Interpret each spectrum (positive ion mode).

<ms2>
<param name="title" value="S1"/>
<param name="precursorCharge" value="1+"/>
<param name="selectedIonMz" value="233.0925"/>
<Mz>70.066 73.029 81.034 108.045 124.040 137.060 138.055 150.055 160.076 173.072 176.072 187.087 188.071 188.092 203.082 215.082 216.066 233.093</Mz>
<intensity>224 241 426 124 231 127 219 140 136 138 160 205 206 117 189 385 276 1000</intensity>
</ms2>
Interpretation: Composition C12H13N2O3+; not identified further. Estimated probability 0.98. Eluted at 5.4 min.

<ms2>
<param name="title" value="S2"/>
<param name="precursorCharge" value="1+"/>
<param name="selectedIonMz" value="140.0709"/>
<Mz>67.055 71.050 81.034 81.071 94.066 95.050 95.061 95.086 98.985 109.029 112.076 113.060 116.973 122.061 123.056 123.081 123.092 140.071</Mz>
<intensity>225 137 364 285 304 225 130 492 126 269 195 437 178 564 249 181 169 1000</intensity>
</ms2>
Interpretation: Composition C7H10NO2+; not identified further. Estimated probability 0.99. Eluted at 5.5 min.

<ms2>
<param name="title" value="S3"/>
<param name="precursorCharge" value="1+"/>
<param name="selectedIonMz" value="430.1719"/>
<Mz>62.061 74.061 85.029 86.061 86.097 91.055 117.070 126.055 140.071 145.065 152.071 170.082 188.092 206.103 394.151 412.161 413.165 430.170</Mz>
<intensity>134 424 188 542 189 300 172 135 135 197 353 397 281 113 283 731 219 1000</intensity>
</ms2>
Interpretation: No confident match or formula. Eluted at 5.6 min.

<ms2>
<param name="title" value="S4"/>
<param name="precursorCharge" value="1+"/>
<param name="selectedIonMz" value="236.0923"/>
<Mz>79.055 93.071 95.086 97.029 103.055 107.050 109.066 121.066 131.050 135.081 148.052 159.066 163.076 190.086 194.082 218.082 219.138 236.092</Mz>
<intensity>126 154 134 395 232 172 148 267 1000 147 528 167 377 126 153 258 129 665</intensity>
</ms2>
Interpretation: Composition C12H14NO4+; not identified further. Estimated probability 1.00. Eluted at 5.6 min.

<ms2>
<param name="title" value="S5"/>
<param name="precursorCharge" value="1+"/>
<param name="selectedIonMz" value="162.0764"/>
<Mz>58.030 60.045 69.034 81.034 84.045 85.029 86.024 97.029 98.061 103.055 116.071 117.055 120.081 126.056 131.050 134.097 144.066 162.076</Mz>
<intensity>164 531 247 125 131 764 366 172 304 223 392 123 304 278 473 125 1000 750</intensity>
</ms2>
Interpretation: Composition C6H12NO4+; not identified further. Estimated probability 1.00. Eluted at 5.7 min.
Structure candidates, most likely first: 0.11 2-amino-3,4,5,6-tetrahydroxyhexanal, NC(C=O)C(O)C(O)C(O)CO as [M+H-H2O]+; 0.05 Glucosamine, NC1C(O)OC(CO)C(O)C1O as [M+H-H2O]+; 0.03 3-amino-2,3-dideoxy-scyllo-inosose, NC1CC(=O)C(O)C(O)C1O as [M+H]+; 0.81 other

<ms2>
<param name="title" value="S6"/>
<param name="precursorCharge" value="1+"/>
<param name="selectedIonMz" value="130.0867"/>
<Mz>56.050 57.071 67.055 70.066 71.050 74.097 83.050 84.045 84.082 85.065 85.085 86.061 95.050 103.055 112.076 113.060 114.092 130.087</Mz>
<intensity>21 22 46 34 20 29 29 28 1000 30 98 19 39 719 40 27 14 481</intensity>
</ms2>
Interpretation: C6H12NO2+; most likely C6H11NO2 as [M+H]+. No structure assigned. Estimated probability 0.91. Eluted at 5.8 min.

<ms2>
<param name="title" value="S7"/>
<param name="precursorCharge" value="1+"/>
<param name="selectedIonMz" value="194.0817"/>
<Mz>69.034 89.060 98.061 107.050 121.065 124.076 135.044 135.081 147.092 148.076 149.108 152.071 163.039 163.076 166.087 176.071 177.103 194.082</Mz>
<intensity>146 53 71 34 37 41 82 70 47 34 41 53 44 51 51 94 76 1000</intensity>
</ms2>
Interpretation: Composition C10H12NO3+; not identified further. Estimated probability 0.98. Eluted at 5.8 min.

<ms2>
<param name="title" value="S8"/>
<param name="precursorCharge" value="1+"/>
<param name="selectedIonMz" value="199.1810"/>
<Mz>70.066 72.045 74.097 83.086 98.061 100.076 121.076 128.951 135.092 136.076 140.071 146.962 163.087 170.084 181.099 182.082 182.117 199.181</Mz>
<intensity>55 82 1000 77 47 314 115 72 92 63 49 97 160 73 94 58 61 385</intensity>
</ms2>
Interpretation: C11H23N2O+; most likely C11H22N2O as [M+H]+. No structure assigned. Estimated probability 0.95. Eluted at 5.8 min.
Structure candidates for C11H22N2O [M+H]+, most likely first: 0.16 3-cyclohexyl-1,1-diethylurea, CCN(CC)C(=O)NC1CCCCC1; 0.05 3-(cyclopentylmethyl)-1,1-diethylurea, CCN(CC)C(=O)NCC1CCCC1; 0.79 other

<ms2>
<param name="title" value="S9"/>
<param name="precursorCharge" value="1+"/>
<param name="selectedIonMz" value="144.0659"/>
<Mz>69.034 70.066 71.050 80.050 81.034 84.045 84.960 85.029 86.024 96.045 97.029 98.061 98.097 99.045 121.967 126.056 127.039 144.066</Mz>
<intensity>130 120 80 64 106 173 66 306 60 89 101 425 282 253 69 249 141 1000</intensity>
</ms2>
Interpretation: Composition C6H10NO3+; not identified further. Estimated probability 0.99. Eluted at 5.9 min.

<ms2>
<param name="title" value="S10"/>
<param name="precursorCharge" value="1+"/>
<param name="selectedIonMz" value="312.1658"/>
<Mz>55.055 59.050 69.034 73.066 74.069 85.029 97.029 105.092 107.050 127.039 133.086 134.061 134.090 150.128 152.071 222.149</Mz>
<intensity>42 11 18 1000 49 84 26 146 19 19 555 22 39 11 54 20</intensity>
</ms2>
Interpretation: C12H26NO8+; most likely C12H22O8 as [M+NH4]+. No structure assigned. Estimated probability 0.88. Eluted at 5.9 min.

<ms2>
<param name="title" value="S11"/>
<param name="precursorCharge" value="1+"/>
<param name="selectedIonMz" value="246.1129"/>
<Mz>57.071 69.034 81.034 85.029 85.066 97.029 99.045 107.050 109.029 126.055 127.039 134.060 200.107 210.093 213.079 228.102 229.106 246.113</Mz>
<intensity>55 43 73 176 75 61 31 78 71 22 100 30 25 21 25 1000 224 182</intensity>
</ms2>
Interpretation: Composition C14H16NO3+; not identified further. Estimated probability 0.99. Eluted at 5.9 min.

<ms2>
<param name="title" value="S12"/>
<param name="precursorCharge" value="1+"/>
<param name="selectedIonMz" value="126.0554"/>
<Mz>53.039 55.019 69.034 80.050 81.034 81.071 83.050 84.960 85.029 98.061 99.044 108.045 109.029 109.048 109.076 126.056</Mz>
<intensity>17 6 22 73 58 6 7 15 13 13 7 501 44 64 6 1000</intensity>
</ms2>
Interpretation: C6H8NO2+; most likely C6H7NO2 as [M+H]+. No structure assigned. Estimated probability 0.99. Eluted at 6.1 min.
Structure candidates for C6H7NO2 [M+H]+, most likely first: 0.12 4-iminocyclohexa-1,5-diene-1,3-diol, N=C1C=CC(O)=CC1O; 0.11 4-Aminocatechol, Nc1ccc(O)c(O)c1; 0.07 2-aminobenzene-1,3-diol, Nc1c(O)cccc1O; 0.05 3-aminobenzene-1,2-diol, Nc1cccc(O)c1O; 0.04 aminohydroquinone, Nc1cc(O)ccc1O; 0.61 other

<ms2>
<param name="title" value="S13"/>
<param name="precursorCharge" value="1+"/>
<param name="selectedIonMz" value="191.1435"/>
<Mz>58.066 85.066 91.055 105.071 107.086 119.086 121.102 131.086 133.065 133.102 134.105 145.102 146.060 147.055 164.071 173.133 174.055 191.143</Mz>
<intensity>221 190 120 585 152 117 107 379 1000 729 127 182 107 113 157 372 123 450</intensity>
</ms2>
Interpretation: Composition C13H19O+; not identified further. Estimated probability 1.00. Eluted at 6.3 min.

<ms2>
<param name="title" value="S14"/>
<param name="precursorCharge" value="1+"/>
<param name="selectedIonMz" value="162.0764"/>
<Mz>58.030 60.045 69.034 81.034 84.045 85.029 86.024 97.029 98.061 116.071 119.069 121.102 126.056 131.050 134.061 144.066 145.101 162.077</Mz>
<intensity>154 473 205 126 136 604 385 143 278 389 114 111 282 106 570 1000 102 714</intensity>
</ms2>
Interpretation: Composition C6H12NO4+; not identified further. Estimated probability 1.00. Eluted at 6.5 min.
Structure candidates, most likely first: 0.11 2-amino-3,4,5,6-tetrahydroxyhexanal, NC(C=O)C(O)C(O)C(O)CO as [M+H-H2O]+; 0.05 Glucosamine, NC1C(O)OC(CO)C(O)C1O as [M+H-H2O]+; 0.03 3-amino-2,3-dideoxy-scyllo-inosose, NC1CC(=O)C(O)C(O)C1O as [M+H]+; 0.81 other

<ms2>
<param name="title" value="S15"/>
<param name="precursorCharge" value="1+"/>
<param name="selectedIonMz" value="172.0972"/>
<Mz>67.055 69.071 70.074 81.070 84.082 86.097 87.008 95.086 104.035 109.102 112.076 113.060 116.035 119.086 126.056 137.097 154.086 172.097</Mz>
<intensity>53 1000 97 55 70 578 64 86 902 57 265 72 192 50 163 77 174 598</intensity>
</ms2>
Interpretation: Composition C8H14NO3+; not identified further. May be an in-source fragment. Estimated probability 1.00. Eluted at 6.5 min.

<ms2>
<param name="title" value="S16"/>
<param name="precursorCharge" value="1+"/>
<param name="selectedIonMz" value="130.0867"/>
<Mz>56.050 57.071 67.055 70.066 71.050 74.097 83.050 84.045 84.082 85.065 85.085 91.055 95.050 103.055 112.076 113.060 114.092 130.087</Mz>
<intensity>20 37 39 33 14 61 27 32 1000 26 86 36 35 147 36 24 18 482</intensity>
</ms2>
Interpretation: C6H12NO2+; most likely C6H11NO2 as [M+H]+. No structure assigned. Estimated probability 0.91. Eluted at 6.6 min.

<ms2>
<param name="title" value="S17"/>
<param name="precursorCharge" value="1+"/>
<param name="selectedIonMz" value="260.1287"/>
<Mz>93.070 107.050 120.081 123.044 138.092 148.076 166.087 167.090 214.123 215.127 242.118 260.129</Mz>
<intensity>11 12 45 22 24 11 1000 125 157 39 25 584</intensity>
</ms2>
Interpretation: C15H18NO3+; most likely C15H17NO3 as [M+H]+. No structure assigned. Estimated probability 0.94. Eluted at 6.6 min.

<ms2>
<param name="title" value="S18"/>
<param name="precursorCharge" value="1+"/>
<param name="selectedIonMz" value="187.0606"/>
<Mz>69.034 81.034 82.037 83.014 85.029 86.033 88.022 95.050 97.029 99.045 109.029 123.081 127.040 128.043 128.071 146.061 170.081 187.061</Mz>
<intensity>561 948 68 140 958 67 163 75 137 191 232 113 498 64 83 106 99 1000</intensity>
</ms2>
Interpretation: Composition C8H11O5+; not identified further. Estimated probability 1.00. Eluted at 6.6 min.
Structure candidates, most likely first: 0.15 CC(=O)OC1C2OCC(O2)C(O)C1O as [M+H-H2O]+; 0.12 CC(=O)OC1C(O)C2COC(O2)C1O as [M+H-H2O]+; 0.03 CC(=O)OC1C2OCC(O2)C2OC21 as [M+H]+; 0.70 other

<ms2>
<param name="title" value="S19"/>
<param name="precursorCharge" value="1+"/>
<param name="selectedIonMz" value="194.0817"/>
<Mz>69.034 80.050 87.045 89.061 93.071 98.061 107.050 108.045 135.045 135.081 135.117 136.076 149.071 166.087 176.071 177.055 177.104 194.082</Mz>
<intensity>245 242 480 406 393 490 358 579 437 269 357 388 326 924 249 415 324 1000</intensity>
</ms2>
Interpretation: Composition C10H12NO3+; not identified further. Estimated probability 0.99. Eluted at 6.6 min.

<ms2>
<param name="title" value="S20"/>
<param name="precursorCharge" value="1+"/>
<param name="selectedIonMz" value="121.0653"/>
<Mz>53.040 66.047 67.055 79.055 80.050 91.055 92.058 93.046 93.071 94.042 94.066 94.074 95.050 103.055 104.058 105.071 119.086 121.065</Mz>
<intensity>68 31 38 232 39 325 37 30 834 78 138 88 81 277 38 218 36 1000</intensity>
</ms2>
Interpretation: Composition C8H9O+; not identified further. Estimated probability 1.00. Eluted at 6.6 min.

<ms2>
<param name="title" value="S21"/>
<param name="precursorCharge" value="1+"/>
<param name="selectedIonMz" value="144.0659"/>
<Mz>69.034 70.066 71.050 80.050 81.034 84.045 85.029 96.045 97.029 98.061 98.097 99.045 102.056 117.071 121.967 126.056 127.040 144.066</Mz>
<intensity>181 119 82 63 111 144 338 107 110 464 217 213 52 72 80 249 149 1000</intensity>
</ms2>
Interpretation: Composition C6H10NO3+; not identified further. Estimated probability 1.00. Eluted at 6.7 min.

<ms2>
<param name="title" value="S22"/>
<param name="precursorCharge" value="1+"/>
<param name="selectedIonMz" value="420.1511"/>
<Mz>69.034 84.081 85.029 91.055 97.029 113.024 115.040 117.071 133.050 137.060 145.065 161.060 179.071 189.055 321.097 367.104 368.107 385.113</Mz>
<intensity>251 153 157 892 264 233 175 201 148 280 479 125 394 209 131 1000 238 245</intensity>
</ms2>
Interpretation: Composition C17H26NO11+; not identified further. Estimated probability 0.94. Eluted at 6.7 min.

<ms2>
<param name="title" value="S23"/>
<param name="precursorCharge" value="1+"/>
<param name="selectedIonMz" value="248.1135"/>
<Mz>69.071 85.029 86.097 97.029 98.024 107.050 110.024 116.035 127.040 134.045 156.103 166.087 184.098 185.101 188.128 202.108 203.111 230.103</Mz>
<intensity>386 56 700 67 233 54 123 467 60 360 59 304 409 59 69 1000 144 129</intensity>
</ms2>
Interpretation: C10H18NO6+; most likely C10H17NO6 as [M+H]+. No structure assigned. Estimated probability 0.98. Eluted at 6.7 min.
Structure candidates for C10H17NO6 [M+H]+, most likely first: 0.16 CCC(C)C(NC(=O)C(O)CC(=O)O)C(=O)O (in silico); 0.05 CCC(C)C(NC(=O)CC(O)C(=O)O)C(=O)O; 0.79 other

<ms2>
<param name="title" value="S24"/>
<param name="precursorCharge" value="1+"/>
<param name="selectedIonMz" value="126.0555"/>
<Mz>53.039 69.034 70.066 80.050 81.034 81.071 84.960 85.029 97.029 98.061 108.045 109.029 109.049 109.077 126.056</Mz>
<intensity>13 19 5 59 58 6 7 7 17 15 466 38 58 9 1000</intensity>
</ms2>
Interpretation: Composition C6H8NO2+; not identified further. Likely class: Phenols. Estimated probability 1.00. Eluted at 6.9 min.

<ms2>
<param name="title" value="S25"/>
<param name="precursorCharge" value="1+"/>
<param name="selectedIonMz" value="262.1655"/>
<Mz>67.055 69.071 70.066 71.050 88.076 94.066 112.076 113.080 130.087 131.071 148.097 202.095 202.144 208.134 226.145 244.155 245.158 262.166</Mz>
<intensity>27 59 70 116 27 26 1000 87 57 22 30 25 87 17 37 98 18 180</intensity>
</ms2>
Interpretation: C12H24NO5+; most likely C12H23NO5 as [M+H]+. No structure assigned. Estimated probability 0.91. Eluted at 6.9 min.

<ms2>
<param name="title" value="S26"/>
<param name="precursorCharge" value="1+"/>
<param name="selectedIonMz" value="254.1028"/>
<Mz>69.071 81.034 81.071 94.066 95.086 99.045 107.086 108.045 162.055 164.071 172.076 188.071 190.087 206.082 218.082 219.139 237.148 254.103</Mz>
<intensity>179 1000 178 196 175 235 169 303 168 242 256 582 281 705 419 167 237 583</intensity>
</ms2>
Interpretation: Composition C12H16NO5+; not identified further. Estimated probability 0.99. Eluted at 7.0 min.

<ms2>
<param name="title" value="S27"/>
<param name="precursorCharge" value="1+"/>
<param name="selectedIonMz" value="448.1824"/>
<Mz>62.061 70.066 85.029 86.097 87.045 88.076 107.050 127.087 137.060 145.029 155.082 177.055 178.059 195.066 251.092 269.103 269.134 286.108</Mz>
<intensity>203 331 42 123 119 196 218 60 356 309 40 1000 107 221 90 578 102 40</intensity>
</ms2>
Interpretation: Composition C19H30NO11+; not identified further. Estimated probability 0.97. Eluted at 7.1 min.

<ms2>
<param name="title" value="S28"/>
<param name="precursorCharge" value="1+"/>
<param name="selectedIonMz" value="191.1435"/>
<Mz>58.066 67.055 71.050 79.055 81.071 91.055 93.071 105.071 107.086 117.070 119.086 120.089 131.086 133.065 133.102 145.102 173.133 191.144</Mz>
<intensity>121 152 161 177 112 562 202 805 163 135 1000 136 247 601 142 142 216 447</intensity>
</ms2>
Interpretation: Composition C13H19O+; not identified further. Estimated probability 1.00. Eluted at 7.2 min.

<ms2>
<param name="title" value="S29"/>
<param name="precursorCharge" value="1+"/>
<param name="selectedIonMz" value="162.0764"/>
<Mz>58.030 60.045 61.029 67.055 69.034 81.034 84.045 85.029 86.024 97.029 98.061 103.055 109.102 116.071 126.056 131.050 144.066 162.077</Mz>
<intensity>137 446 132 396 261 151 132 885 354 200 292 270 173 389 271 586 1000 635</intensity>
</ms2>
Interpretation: Composition C6H12NO4+; not identified further. Estimated probability 1.00. Eluted at 7.2 min.
Structure candidates, most likely first: 0.11 2-amino-3,4,5,6-tetrahydroxyhexanal, NC(C=O)C(O)C(O)C(O)CO as [M+H-H2O]+; 0.05 Glucosamine, NC1C(O)OC(CO)C(O)C1O as [M+H-H2O]+; 0.03 3-amino-2,3-dideoxy-scyllo-inosose, NC1CC(=O)C(O)C(O)C1O as [M+H]+; 0.81 other

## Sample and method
Source: Cyrtopodium glutiniferum
MS platform: Q Exactive Plus
Study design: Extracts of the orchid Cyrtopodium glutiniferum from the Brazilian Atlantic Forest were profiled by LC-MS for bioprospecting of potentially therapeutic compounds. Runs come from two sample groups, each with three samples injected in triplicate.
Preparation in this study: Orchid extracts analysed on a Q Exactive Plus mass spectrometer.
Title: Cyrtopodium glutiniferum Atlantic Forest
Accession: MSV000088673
